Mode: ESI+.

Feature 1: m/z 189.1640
81.070 (15, C6H9+), 91.054 (18, C7H7+), 95.086 (16, C7H11+), 105.070 (19, C8H9+), 107.086 (24, C8H11+), 119.086 (28, C9H11+), 133.101 (51, C10H13+), 147.117 (29, C11H15+), 161.133 (10, C12H17+), 189.164 (100, C14H21+ precursor)
Annotation: Composition C14H21+; not identified further. Estimated probability 1.00. RT = 294 s

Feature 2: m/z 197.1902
57.070 (24, C4H9+), 67.055 (23, C5H7+), 69.070 (18, C5H9+), 71.050 (68, C4H7O+), 71.086 (37, C5H11+), 81.070 (35, C6H9+), 85.101 (20, C6H13+), 95.086 (56, C7H11+), 109.101 (19, C8H13+), 197.190 (100, C13H25O+ precursor)
Annotation: Composition C13H25O+; not identified further. Estimated probability 1.00. RT = 295 s

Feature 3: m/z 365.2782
116.037 (7), 123.916 (7), 126.053 (55, C4H9NNaO2+), 168.816 (7), 240.232 (29, C15H30NO+), 247.997 (8), 262.215 (37, C15H29NNaO+), 266.137 (21), 307.272 (57, C17H36N2NaO+), 365.277 (100, C19H38N2NaO3+ precursor)
Annotation: [M+Na]+ of C19H38N2O3: Lauramidopropyl betaine, CCCCCCCCCCCC(=O)NCCC[N+](C)(C)CC(=O)[O-], or an isomer much like it. Likely class: Carboxylic acids and derivatives. Estimated probability 0.91. RT = 297 s.
Chance of each structure for C19H38N2O3 [M+Na]+: Lauramidopropyl betaine, CCCCCCCCCCCC(=O)NCCC[N+](C)(C)CC(=O)[O-] (0.91); not listed (0.09)

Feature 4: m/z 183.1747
55.055 (27, C4H7+), 56.965 (11), 67.055 (45, C5H7+), 81.070 (46, C6H9+), 83.086 (24, C6H11+), 95.086 (100, C7H11+), 109.101 (35, C8H13+), 113.964 (14), 123.081 (9), 165.091 (15)
Annotation: C12H23O+; most likely C12H22O as [M+H]+. No structure assigned. Estimated probability 0.93. RT = 297 s

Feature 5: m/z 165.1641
56.965 (14), 67.055 (45, C5H7+), 81.070 (48, C6H9+), 95.086 (100, C7H11+), 109.101 (55, C8H13+), 115.964 (12), 119.086 (13), 120.081 (10), 124.087 (9), 165.164 (10, C12H21+ precursor)
Annotation: Composition C12H21+; not identified further. Estimated probability 1.00. RT = 298 s.
Chance of each structure for C12H22O [M+H-H2O]+: Geosmin, CC1CCCC2(C)CCCCC12O (0.06); dodeca-3,5-dien-2-ol, CCCCCCC=CC=CC(C)O (0.06); CCC=CC=CC(O)CCCCC (in silico) (0.03); not listed (0.85)

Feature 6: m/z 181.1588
55.055 (40, C4H7+), 69.070 (46, C5H9+), 81.070 (56, C6H9+), 83.086 (74, C6H11+), 95.086 (42, C7H11+), 97.101 (40, C7H13+), 107.086 (50, C8H11+), 121.101 (39, C9H13+), 163.148 (97, C12H19+), 181.159 (100, C12H21O+ precursor)
Annotation: Composition C12H21O+; not identified further. Estimated probability 1.00. RT = 300 s

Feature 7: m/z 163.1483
69.070 (13, C5H9+), 79.054 (17, C6H7+), 81.070 (32, C6H9+), 83.086 (9, C6H11+), 93.070 (39, C7H9+), 95.086 (30, C7H11+), 107.086 (72, C8H11+), 121.101 (46, C9H13+), 135.117 (14, C10H15+), 163.148 (100, C12H19+ precursor)
Annotation: Composition C12H19+; not identified further. Estimated probability 0.99. RT = 300 s

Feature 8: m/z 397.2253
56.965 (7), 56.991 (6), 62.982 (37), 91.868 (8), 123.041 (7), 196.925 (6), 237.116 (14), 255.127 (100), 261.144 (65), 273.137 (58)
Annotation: Not annotated. RT = 301 s

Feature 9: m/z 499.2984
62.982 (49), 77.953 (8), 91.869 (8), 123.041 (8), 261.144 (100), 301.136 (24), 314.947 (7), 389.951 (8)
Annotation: No confident match or formula. RT = 302 s

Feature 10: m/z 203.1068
95.049 (3, C6H7O+), 121.065 (5, C8H9O+), 133.101 (4, C10H13+), 147.081 (4, C10H11O+), 161.096 (45, C11H13O+), 174.068 (5, C11H10O2+•), 175.076 (7, C11H11O2+), 175.112 (10, C12H15O+), 185.096 (24, C13H13O+), 203.107 (100, C13H15O2+ precursor)
Annotation: Composition C13H15O2+; not identified further. Estimated probability 0.97. RT = 307 s

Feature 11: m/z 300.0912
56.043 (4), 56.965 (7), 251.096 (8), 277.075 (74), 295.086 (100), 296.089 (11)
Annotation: Not annotated. RT = 308 s

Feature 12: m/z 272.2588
86.060 (6, C4H8NO+), 100.076 (18, C5H10NO+), 118.086 (4), 223.846 (2), 231.098 (4), 254.248 (100, C16H32NO+), 255.251 (9), 272.258 (32, C16H34NO2+ precursor)
Annotation: C16H34NO2+; most likely C16H33NO2 as [M+H]+. No structure assigned. Estimated probability 0.81. RT = 309 s.
Chance of each structure for C16H33NO2 [M+H]+: CCCCCCCCCCCCN1CCOC(O)C1 (in silico) (0.11); not listed (0.89)

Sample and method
Sample origin: Pseudomonas psychrophila
MS platform: Q Exactive
Preparation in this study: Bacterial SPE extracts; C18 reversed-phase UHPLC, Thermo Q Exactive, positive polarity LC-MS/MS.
Method: C18 RP, positive, Q Exactive
Data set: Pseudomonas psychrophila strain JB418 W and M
